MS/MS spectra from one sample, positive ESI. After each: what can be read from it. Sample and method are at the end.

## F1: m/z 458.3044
- 202.0982  1%
- 206.0926  25% = C10H12N3O2+
- 242.0926  4% = C13H12N3O2+
- 257.1152  13% = C14H15N3O2+•
- 258.1236  1%
- 397.2491  3% = C24H33N2O3+ loss of C2H7NO
- 410.2811  14% = C25H36N3O2+ loss of CH4O2
- 412.2985  3% = C25H38N3O2+ loss of CH2O2
- 440.2916  39% = C26H38N3O3+ loss of H2O
- 458.3020  100% = precursor
Result: Composition C26H40N3O4+; not identified further. tR 64.3 min.

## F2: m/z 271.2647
- 57.0710  54% = C4H9+
- 69.0708  28% = C5H9+
- 71.0865  38% = C5H11+
- 83.0864  19% = C6H11+ loss of C11H24O2
- 95.0864  18% = C7H11+ loss of C10H24O2
- 97.1022  19% = C7H13+ loss of C10H22O2
- 103.0760  40% = C5H11O2+ loss of C12H24
- 109.1017  15% = C8H13+ loss of C9H22O2
- 117.0914  22% = C6H13O2+ loss of C11H22
- 271.2632  100% = precursor
Result: Likely formula C17H34O2 ([M+H]+, ion C17H35O2+). Likely class: Fatty Acyls. tR 64.3 min.
Possible structures for C17H34O2 [M+H]+ (probability): Methyl hexadecanoate, CCCCCCCCCCCCCCCC(=O)OC 38%; other 62%

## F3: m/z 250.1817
- 110.0243  7% = C5H4NO2+ loss of C10H20
- 134.0602  44% = C8H8NO+ loss of C7H16O
- 152.0705  7% = C8H10NO2+ loss of C7H14
- 180.1746  3% = C12H22N+ loss of C3H2O2
- 203.9376  7%
- 208.9445  4%
- 222.1868  3% = C14H24NO+ loss of CO
- 226.9543  12%
- 232.1700  24% = C15H22NO+ loss of H2O
- 250.1803  100% = precursor
Result: Likely formula C15H23NO2 ([M+H]+, ion C15H24NO2+). tR 64.4 min.

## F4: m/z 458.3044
- 206.0923  23% = C10H12N3O2+
- 242.0918  4% = C13H12N3O2+
- 257.1158  14% = C14H15N3O2+•
- 380.2312  2%
- 397.2492  1%
- 410.2798  13% = C25H36N3O2+ loss of CH4O2
- 422.2797  2% = C26H36N3O2+ loss of 2 H2O
- 440.2921  34% = C26H38N3O3+ loss of H2O
- 458.3020  100% = precursor
Result: Composition C26H40N3O4+; not identified further. tR 64.4 min.

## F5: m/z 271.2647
- 57.0709  49% = C4H9+
- 69.0708  23% = C5H9+
- 71.0865  33% = C5H11+
- 83.0862  19% = C6H11+ loss of C11H24O2
- 85.1022  14% = C6H13+ loss of C11H22O2
- 95.0865  14% = C7H11+ loss of C10H24O2
- 103.0760  35% = C5H11O2+ loss of C12H24
- 109.1021  13% = C8H13+ loss of C9H22O2
- 117.0916  20% = C6H13O2+ loss of C11H22
- 271.2634  100% = precursor
Result: Likely formula C17H34O2 ([M+H]+, ion C17H35O2+). Likely class: Fatty Acyls. tR 64.4 min.
Possible structures for C17H34O2 [M+H]+ (probability): Methyl hexadecanoate, CCCCCCCCCCCCCCCC(=O)OC 38%; other 62%

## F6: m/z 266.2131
- 60.0455  4% = C2H6NO+
- 81.0707  4% = C6H9+ loss of C10H19NO2
- 95.0862  9% = C7H11+ loss of C9H17NO2
- 109.1017  7% = C8H13+ loss of C8H15NO2
- 123.1173  4% = C9H15+ loss of C7H13NO2
- 179.1797  7% = C13H23+ loss of C3H5NO2
- 196.2062  100% = C13H26N+ loss of C3H2O2
- 197.1902  5% = C13H25O+ loss of C3H3NO
- 224.2010  48% = C14H26NO+ loss of C2H2O
- 238.2168  10% = C15H28NO+ loss of CO
Result: Composition C16H28NO2+; not identified further. tR 64.4 min.

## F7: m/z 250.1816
- 110.0242  7% = C5H4NO2+ loss of C10H20
- 122.0607  2% = C7H8NO+ loss of C8H16O
- 134.0602  45% = C8H8NO+ loss of C7H16O
- 148.0756  4% = C9H10NO+ loss of C6H14O
- 180.1749  4% = C12H22N+ loss of C3H2O2
- 203.9387  10%
- 208.9439  8%
- 226.9535  15%
- 232.1693  26% = C15H22NO+ loss of H2O
- 250.1802  100% = precursor
Result: Likely formula C15H23NO2 ([M+H]+, ion C15H24NO2+). tR 64.4 min.

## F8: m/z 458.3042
- 202.0986  1% = C11H12N3O+
- 206.0927  24% = C10H12N3O2+
- 242.0923  4% = C13H12N3O2+
- 257.1159  12% = C14H15N3O2+•
- 258.1233  2% = C14H16N3O2+
- 397.2511  2% = C24H33N2O3+ loss of C2H7NO
- 410.2807  13% = C25H36N3O2+ loss of CH4O2
- 422.2817  1% = C26H36N3O2+ loss of 2 H2O
- 440.2923  32% = C26H38N3O3+ loss of H2O
- 458.3020  100% = precursor
Result: Composition C26H40N3O4+; not identified further. tR 64.4 min.

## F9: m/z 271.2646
- 57.0710  48% = C4H9+
- 69.0708  18% = C5H9+
- 71.0865  33% = C5H11+
- 83.0865  16% = C6H11+ loss of C11H24O2
- 85.1021  13% = C6H13+ loss of C11H22O2
- 95.0864  16% = C7H11+ loss of C10H24O2
- 97.1020  14% = C7H13+ loss of C10H22O2
- 103.0760  30% = C5H11O2+ loss of C12H24
- 117.0915  22% = C6H13O2+ loss of C11H22
- 271.2631  100% = precursor
Result: Likely formula C17H34O2 ([M+H]+, ion C17H35O2+). Likely class: Fatty Acyls. tR 64.4 min.
Possible structures for C17H34O2 [M+H]+ (probability): Methyl hexadecanoate, CCCCCCCCCCCCCCCC(=O)OC 38%; other 62%

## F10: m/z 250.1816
- 94.8570  3%
- 110.0242  8% = C5H4NO2+ loss of C10H20
- 122.0604  3% = C7H8NO+ loss of C8H16O
- 134.0603  45% = C8H8NO+ loss of C7H16O
- 148.0758  3% = C9H10NO+ loss of C6H14O
- 203.9385  10%
- 208.9445  3%
- 226.9538  21%
- 232.1698  27% = C15H22NO+ loss of H2O
- 250.1805  100% = precursor
Result: Likely formula C15H23NO2 ([M+H]+, ion C15H24NO2+). tR 64.4 min.

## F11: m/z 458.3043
- 206.0925  24% = C10H12N3O2+
- 242.0921  3% = C13H12N3O2+
- 257.1156  13% = C14H15N3O2+•
- 342.9469  1%
- 380.2322  1%
- 410.2796  12% = C25H36N3O2+ loss of CH4O2
- 412.2978  1%
- 422.2793  1%
- 440.2926  35% = C26H38N3O3+ loss of H2O
- 458.3020  100% = precursor
Result: Composition C26H40N3O4+; not identified further. tR 64.4 min.

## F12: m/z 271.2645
- 57.0710  54% = C4H9+
- 69.0708  23% = C5H9+
- 71.0865  31% = C5H11+
- 83.0864  19% = C6H11+ loss of C11H24O2
- 85.1019  18% = C6H13+ loss of C11H22O2
- 95.0863  15% = C7H11+ loss of C10H24O2
- 97.1018  16% = C7H13+ loss of C10H22O2
- 103.0760  33% = C5H11O2+ loss of C12H24
- 117.0917  20% = C6H13O2+ loss of C11H22
- 271.2634  100% = precursor
Result: Likely formula C17H34O2 ([M+H]+, ion C17H35O2+). Likely class: Fatty Acyls. tR 64.4 min.
Possible structures for C17H34O2 [M+H]+ (probability): Methyl hexadecanoate, CCCCCCCCCCCCCCCC(=O)OC 38%; other 62%

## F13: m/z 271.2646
- 57.0710  47% = C4H9+
- 69.0709  23% = C5H9+
- 71.0865  26% = C5H11+
- 83.0864  23% = C6H11+ loss of C11H24O2
- 85.1019  18% = C6H13+ loss of C11H22O2
- 95.0862  13% = C7H11+ loss of C10H24O2
- 97.1020  15% = C7H13+ loss of C10H22O2
- 103.0760  38% = C5H11O2+ loss of C12H24
- 117.0916  20% = C6H13O2+ loss of C11H22
- 271.2631  100% = precursor
Result: Likely formula C17H34O2 ([M+H]+, ion C17H35O2+). tR 64.4 min.
Possible structures for C17H34O2 [M+H]+ (probability): Methyl hexadecanoate, CCCCCCCCCCCCCCCC(=O)OC 38%; other 62%

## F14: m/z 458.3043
- 206.0927  23% = C10H12N3O2+
- 242.0926  3% = C13H12N3O2+
- 257.1154  12% = C14H15N3O2+•
- 293.8537  1%
- 380.2332  2% = C23H30N3O2+ loss of C3H10O2
- 397.2508  2% = C24H33N2O3+ loss of C2H7NO
- 408.2294  5%
- 410.2813  11% = C25H36N3O2+ loss of CH4O2
- 440.2937  30% = C26H38N3O3+ loss of H2O
- 458.3021  100% = precursor
Result: Composition C26H40N3O4+; not identified further. tR 64.5 min.

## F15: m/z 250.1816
- 110.0244  14% = C5H4NO2+ loss of C10H20
- 122.0607  6% = C7H8NO+ loss of C8H16O
- 134.0604  54% = C8H8NO+ loss of C7H16O
- 148.0756  4% = C9H10NO+ loss of C6H14O
- 152.0711  5% = C8H10NO2+ loss of C7H14
- 184.8355  4%
- 203.9382  15%
- 226.9544  26%
- 232.1695  34% = C15H22NO+ loss of H2O
- 250.1805  100% = precursor
Result: Likely formula C15H23NO2 ([M+H]+, ion C15H24NO2+). tR 64.5 min.

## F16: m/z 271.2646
- 57.0710  52% = C4H9+
- 69.0709  22% = C5H9+
- 71.0865  29% = C5H11+
- 83.0865  20% = C6H11+ loss of C11H24O2
- 85.1020  16% = C6H13+ loss of C11H22O2
- 95.0862  13% = C7H11+ loss of C10H24O2
- 97.1019  12% = C7H13+ loss of C10H22O2
- 103.0760  36% = C5H11O2+ loss of C12H24
- 117.0915  19% = C6H13O2+ loss of C11H22
- 271.2632  100% = precursor
Result: Likely formula C17H34O2 ([M+H]+, ion C17H35O2+). Likely class: Fatty Acyls. tR 64.5 min.
Possible structures for C17H34O2 [M+H]+ (probability): Methyl hexadecanoate, CCCCCCCCCCCCCCCC(=O)OC 38%; other 62%

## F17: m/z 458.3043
- 187.0872  2% = C11H11N2O+
- 206.0923  21% = C10H12N3O2+
- 242.0921  2% = C13H12N3O2+
- 257.1165  15%
- 380.2327  3% = C23H30N3O2+ loss of C3H10O2
- 408.2296  7%
- 410.2807  12% = C25H36N3O2+ loss of CH4O2
- 412.2960  2% = C25H38N3O2+ loss of CH2O2
- 440.2928  34% = C26H38N3O3+ loss of H2O
- 458.3017  100% = precursor
Result: Best ion formula, uncertain: C26H40N3O4+. tR 64.5 min.

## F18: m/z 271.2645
- 55.0553  14% = C4H7+
- 57.0710  55% = C4H9+
- 69.0709  23% = C5H9+
- 71.0865  35% = C5H11+
- 83.0865  20% = C6H11+ loss of C11H24O2
- 95.0864  14% = C7H11+ loss of C10H24O2
- 97.1019  15% = C7H13+ loss of C10H22O2
- 103.0760  44% = C5H11O2+ loss of C12H24
- 117.0916  24% = C6H13O2+ loss of C11H22
- 271.2632  100% = precursor
Result: Likely formula C17H34O2 ([M+H]+, ion C17H35O2+). Likely class: Fatty Acyls. tR 64.5 min.
Possible structures for C17H34O2 [M+H]+ (probability): Methyl hexadecanoate, CCCCCCCCCCCCCCCC(=O)OC 38%; other 62%

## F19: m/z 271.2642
- 55.0553  11% = C4H7+
- 57.0710  61% = C4H9+
- 69.0709  27% = C5H9+
- 71.0865  35% = C5H11+
- 83.0862  22% = C6H11+ loss of C11H24O2
- 85.1020  17% = C6H13+ loss of C11H22O2
- 97.1019  18% = C7H13+ loss of C10H22O2
- 103.0760  43% = C5H11O2+ loss of C12H24
- 117.0915  26% = C6H13O2+ loss of C11H22
- 271.2633  100% = precursor
Result: Likely formula C17H34O2 ([M+H]+, ion C17H35O2+). Likely class: Fatty Acyls. tR 64.5 min.
Possible structures for C17H34O2 [M+H]+ (probability): Methyl hexadecanoate, CCCCCCCCCCCCCCCC(=O)OC 38%; other 62%

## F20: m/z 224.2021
- 70.0661  9% = C4H8N+ loss of C10H18O
- 95.0862  6% = C7H11+ loss of C7H15NO
- 109.1015  3%
- 113.9641  9%
- 131.9744  6%
- 141.9588  6%
- 155.9749  4%
- 159.9694  11%
- 196.2062  82% = C13H26N+ loss of CO
- 224.2010  100% = precursor
Result: Best ion formula, uncertain: C14H26NO+. Possibly formed in the source. tR 64.5 min.

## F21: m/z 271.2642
- 57.0710  45% = C4H9+
- 69.0709  19% = C5H9+
- 71.0865  25% = C5H11+
- 83.0865  20% = C6H11+ loss of C11H24O2
- 85.1019  15% = C6H13+ loss of C11H22O2
- 97.1020  9% = C7H13+ loss of C10H22O2
- 103.0760  32% = C5H11O2+ loss of C12H24
- 117.0918  15% = C6H13O2+ loss of C11H22
- 135.1173  10% = C10H15+ loss of C7H20O2
- 271.2632  100% = precursor
Result: Likely formula C17H34O2 ([M+H]+, ion C17H35O2+). tR 64.5 min.
Possible structures for C17H34O2 [M+H]+ (probability): Methyl hexadecanoate, CCCCCCCCCCCCCCCC(=O)OC 38%; other 62%

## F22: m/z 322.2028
- 63.0787  4%
- 73.9417  4%
- 136.0398  9% = C7H6NO2+ loss of C11H22O2
- 182.0456  8% = C8H8NO4+ loss of C10H20
- 200.8338  4%
- 225.2313  5%
- 248.2014  15% = C16H26NO+ loss of C2H2O3
- 276.1961  100% = C17H26NO2+ loss of CH2O2
- 322.2013  50% = precursor
Result: Likely formula C18H27NO4 ([M+H]+, ion C18H28NO4+). tR 64.6 min.

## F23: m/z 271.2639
- 55.0553  13% = C4H7+
- 57.0710  58% = C4H9+
- 69.0710  26% = C5H9+
- 71.0866  30% = C5H11+
- 83.0864  16% = C6H11+ loss of C11H24O2
- 85.1020  18% = C6H13+ loss of C11H22O2
- 97.1018  22% = C7H13+ loss of C10H22O2
- 103.0760  41% = C5H11O2+ loss of C12H24
- 117.0914  23% = C6H13O2+ loss of C11H22
- 271.2633  100% = precursor
Result: Likely formula C17H34O2 ([M+H]+, ion C17H35O2+). Likely class: Fatty Acyls. tR 64.6 min.
Possible structures for C17H34O2 [M+H]+ (probability): Methyl hexadecanoate, CCCCCCCCCCCCCCCC(=O)OC 38%; other 62%

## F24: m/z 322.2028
- 78.0782  3%
- 87.1038  4%
- 113.1080  4%
- 118.0116  5%
- 136.0396  6% = C7H6NO2+ loss of C11H22O2
- 182.0452  15% = C8H8NO4+ loss of C10H20
- 204.8024  4%
- 248.2009  7% = C16H26NO+ loss of C2H2O3
- 276.1961  100% = C17H26NO2+ loss of CH2O2
- 322.2010  61% = precursor
Result: Likely formula C18H27NO4 ([M+H]+, ion C18H28NO4+). tR 64.6 min.

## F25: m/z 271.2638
- 57.0710  49% = C4H9+
- 69.0709  23% = C5H9+
- 71.0867  27% = C5H11+
- 81.0708  9% = C6H9+ loss of C11H26O2
- 83.0865  15% = C6H11+ loss of C11H24O2
- 85.1021  14% = C6H13+ loss of C11H22O2
- 97.1020  21% = C7H13+ loss of C10H22O2
- 103.0760  32% = C5H11O2+ loss of C12H24
- 117.0911  18% = C6H13O2+ loss of C11H22
- 271.2634  100% = precursor
Result: Likely formula C17H34O2 ([M+H]+, ion C17H35O2+). tR 64.6 min.
Possible structures for C17H34O2 [M+H]+ (probability): Methyl hexadecanoate, CCCCCCCCCCCCCCCC(=O)OC 38%; other 62%

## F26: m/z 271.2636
- 55.0552  9% = C4H7+
- 57.0710  46% = C4H9+
- 69.0709  14% = C5H9+
- 71.0865  27% = C5H11+
- 83.0864  15% = C6H11+ loss of C11H24O2
- 85.1019  13% = C6H13+ loss of C11H22O2
- 97.1019  10% = C7H13+ loss of C10H22O2
- 103.0760  33% = C5H11O2+ loss of C12H24
- 117.0915  17% = C6H13O2+ loss of C11H22
- 271.2630  100% = precursor
Result: Likely formula C17H34O2 ([M+H]+, ion C17H35O2+). Likely class: Fatty Acyls. tR 64.6 min.
Possible structures for C17H34O2 [M+H]+ (probability): Methyl hexadecanoate, CCCCCCCCCCCCCCCC(=O)OC 38%; other 62%

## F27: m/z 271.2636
- 57.0710  50% = C4H9+
- 69.0709  20% = C5H9+
- 71.0865  29% = C5H11+
- 81.0712  10%
- 83.0865  26% = C6H11+ loss of C11H24O2
- 85.1021  15% = C6H13+ loss of C11H22O2
- 97.1022  10% = C7H13+ loss of C10H22O2
- 103.0760  36% = C5H11O2+ loss of C12H24
- 117.0913  16% = C6H13O2+ loss of C11H22
- 271.2631  100% = precursor
Result: Likely formula C17H34O2 ([M+H]+, ion C17H35O2+). Likely class: Fatty Acyls. tR 64.6 min.
Possible structures for C17H34O2 [M+H]+ (probability): Methyl hexadecanoate, CCCCCCCCCCCCCCCC(=O)OC 38%; other 62%

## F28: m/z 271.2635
- 57.0710  54% = C4H9+
- 69.0709  21% = C5H9+
- 71.0865  31% = C5H11+
- 81.0707  12% = C6H9+ loss of C11H26O2
- 83.0863  17% = C6H11+ loss of C11H24O2
- 85.1023  18% = C6H13+ loss of C11H22O2
- 97.1019  16% = C7H13+ loss of C10H22O2
- 103.0759  39% = C5H11O2+ loss of C12H24
- 117.0913  23% = C6H13O2+ loss of C11H22
- 271.2631  100% = precursor
Result: Likely formula C17H34O2 ([M+H]+, ion C17H35O2+). Likely class: Fatty Acyls. tR 64.7 min.
Possible structures for C17H34O2 [M+H]+ (probability): Methyl hexadecanoate, CCCCCCCCCCCCCCCC(=O)OC 38%; other 62%

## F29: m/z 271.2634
- 55.0554  14%
- 57.0710  53% = C4H9+
- 69.0709  22% = C5H9+
- 71.0864  27% = C5H11+
- 81.0710  14% = C6H9+ loss of C11H26O2
- 83.0862  24% = C6H11+ loss of C11H24O2
- 85.1020  17% = C6H13+ loss of C11H22O2
- 103.0759  31% = C5H11O2+ loss of C12H24
- 117.0913  19% = C6H13O2+ loss of C11H22
- 271.2632  100% = precursor
Result: Likely formula C17H34O2 ([M+H]+, ion C17H35O2+). Likely class: Fatty Acyls. tR 64.7 min.
Possible structures for C17H34O2 [M+H]+ (probability): Methyl hexadecanoate, CCCCCCCCCCCCCCCC(=O)OC 38%; other 62%

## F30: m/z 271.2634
- 57.0710  55% = C4H9+
- 69.0707  26% = C5H9+
- 71.0866  31% = C5H11+
- 83.0864  19% = C6H11+ loss of C11H24O2
- 85.1021  21% = C6H13+ loss of C11H22O2
- 95.0863  14% = C7H11+ loss of C10H24O2
- 97.1018  16% = C7H13+ loss of C10H22O2
- 103.0760  48% = C5H11O2+ loss of C12H24
- 117.0914  20% = C6H13O2+ loss of C11H22
- 271.2630  100% = precursor
Result: Likely formula C17H34O2 ([M+H]+, ion C17H35O2+). Likely class: Fatty Acyls. tR 64.7 min.
Possible structures for C17H34O2 [M+H]+ (probability): Methyl hexadecanoate, CCCCCCCCCCCCCCCC(=O)OC 38%; other 62%

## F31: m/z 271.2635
- 55.0553  11% = C4H7+
- 57.0710  52% = C4H9+
- 69.0709  26% = C5H9+
- 71.0865  26% = C5H11+
- 83.0864  20% = C6H11+ loss of C11H24O2
- 85.1020  12% = C6H13+ loss of C11H22O2
- 97.1018  14% = C7H13+ loss of C10H22O2
- 103.0759  35% = C5H11O2+ loss of C12H24
- 117.0914  22% = C6H13O2+ loss of C11H22
- 271.2632  100% = precursor
Result: Likely formula C17H34O2 ([M+H]+, ion C17H35O2+). Likely class: Fatty Acyls. tR 64.7 min.
Possible structures for C17H34O2 [M+H]+ (probability): Methyl hexadecanoate, CCCCCCCCCCCCCCCC(=O)OC 37%; other 63%

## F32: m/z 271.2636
- 57.0709  61% = C4H9+
- 69.0708  19% = C5H9+
- 71.0865  32% = C5H11+
- 81.0711  12% = C6H9+ loss of C11H26O2
- 83.0864  21% = C6H11+ loss of C11H24O2
- 85.1022  21% = C6H13+ loss of C11H22O2
- 95.0862  21% = C7H11+ loss of C10H24O2
- 103.0760  33% = C5H11O2+ loss of C12H24
- 117.0916  22% = C6H13O2+ loss of C11H22
- 271.2632  100% = precursor
Result: Likely formula C17H34O2 ([M+H]+, ion C17H35O2+). Likely class: Fatty Acyls. tR 64.8 min.
Possible structures for C17H34O2 [M+H]+ (probability): Methyl hexadecanoate, CCCCCCCCCCCCCCCC(=O)OC 38%; other 62%

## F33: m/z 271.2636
- 57.0710  58% = C4H9+
- 69.0709  25% = C5H9+
- 71.0864  32% = C5H11+
- 83.0864  18% = C6H11+ loss of C11H24O2
- 95.0863  17% = C7H11+ loss of C10H24O2
- 97.1018  14% = C7H13+ loss of C10H22O2
- 103.0760  41% = C5H11O2+ loss of C12H24
- 109.1018  14% = C8H13+ loss of C9H22O2
- 117.0915  23% = C6H13O2+ loss of C11H22
- 271.2632  100% = precursor
Result: Likely formula C17H34O2 ([M+H]+, ion C17H35O2+). Likely class: Fatty Acyls. tR 64.8 min.
Possible structures for C17H34O2 [M+H]+ (probability): Methyl hexadecanoate, CCCCCCCCCCCCCCCC(=O)OC 38%; other 62%

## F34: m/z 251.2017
- 81.0708  71% = C6H9+ loss of C10H18O2
- 85.0655  14% = C5H9O+ loss of C11H18O
- 93.0706  14% = C7H9+ loss of C9H18O2
- 95.0863  47% = C7H11+ loss of C9H16O2
- 107.0860  28% = C8H11+ loss of C8H16O2
- 109.1016  53% = C8H13+ loss of C8H14O2
- 121.1016  26% = C9H13+ loss of C7H14O2
- 123.1172  58% = C9H15+ loss of C7H12O2
- 233.1916  13% = C16H25O+ loss of H2O
- 251.2004  100% = precursor
Result: Composition C16H27O2+; not identified further. Likely class: Fatty Acyls. tR 64.8 min.

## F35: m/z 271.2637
- 57.0710  56% = C4H9+
- 69.0709  23% = C5H9+
- 71.0865  32% = C5H11+
- 83.0864  24% = C6H11+ loss of C11H24O2
- 85.1019  18% = C6H13+ loss of C11H22O2
- 95.0863  18% = C7H11+ loss of C10H24O2
- 97.1020  19% = C7H13+ loss of C10H22O2
- 103.0759  34% = C5H11O2+ loss of C12H24
- 109.1018  17% = C8H13+ loss of C9H22O2
- 271.2633  100% = precursor
Result: Likely formula C17H34O2 ([M+H]+, ion C17H35O2+). Likely class: Fatty Acyls. tR 64.8 min.
Possible structures for C17H34O2 [M+H]+ (probability): Methyl hexadecanoate, CCCCCCCCCCCCCCCC(=O)OC 38%; other 62%

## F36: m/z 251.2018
- 69.0708  26% = C5H9+ loss of C11H18O2
- 81.0707  84% = C6H9+ loss of C10H18O2
- 95.0862  71% = C7H11+ loss of C9H16O2
- 109.1021  76% = C8H13+ loss of C8H14O2
- 121.1017  34% = C9H13+ loss of C7H14O2
- 123.1174  76% = C9H15+ loss of C7H12O2
- 135.1172  36% = C10H15+ loss of C6H12O2
- 137.1332  14% = C10H17+ loss of C6H10O2
- 233.1921  15%
- 251.2010  100% = precursor
Result: Composition C16H27O2+; not identified further. Likely class: Fatty Acyls. tR 64.8 min.

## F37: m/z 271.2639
- 57.0710  53% = C4H9+
- 69.0709  26% = C5H9+
- 71.0865  30% = C5H11+
- 83.0862  21% = C6H11+ loss of C11H24O2
- 95.0861  24% = C7H11+ loss of C10H24O2
- 97.1022  19% = C7H13+ loss of C10H22O2
- 103.0761  36% = C5H11O2+ loss of C12H24
- 109.1017  17% = C8H13+ loss of C9H22O2
- 117.0913  25% = C6H13O2+ loss of C11H22
- 271.2633  100% = precursor
Result: Likely formula C17H34O2 ([M+H]+, ion C17H35O2+). Likely class: Fatty Acyls. tR 64.8 min.
Possible structures for C17H34O2 [M+H]+ (probability): Methyl hexadecanoate, CCCCCCCCCCCCCCCC(=O)OC 38%; other 62%

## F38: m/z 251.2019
- 81.0707  91% = C6H9+ loss of C10H18O2
- 95.0861  71% = C7H11+ loss of C9H16O2
- 107.0863  16% = C8H11+ loss of C8H16O2
- 109.1018  65% = C8H13+ loss of C8H14O2
- 121.1017  37% = C9H13+ loss of C7H14O2
- 123.1171  75% = C9H15+ loss of C7H12O2
- 135.1173  30% = C10H15+ loss of C6H12O2
- 149.1327  26% = C11H17+ loss of C5H10O2
- 233.1711  19%
- 251.2005  100% = precursor
Result: Composition C16H27O2+; not identified further. Likely class: Fatty Acyls. tR 64.8 min.

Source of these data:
Species: Streptomyces coelicolor
MS platform: Diones UltiMate 3000
Preparation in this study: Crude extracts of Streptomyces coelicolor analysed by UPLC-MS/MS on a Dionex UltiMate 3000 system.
Data set: Streptomyces data August 2019
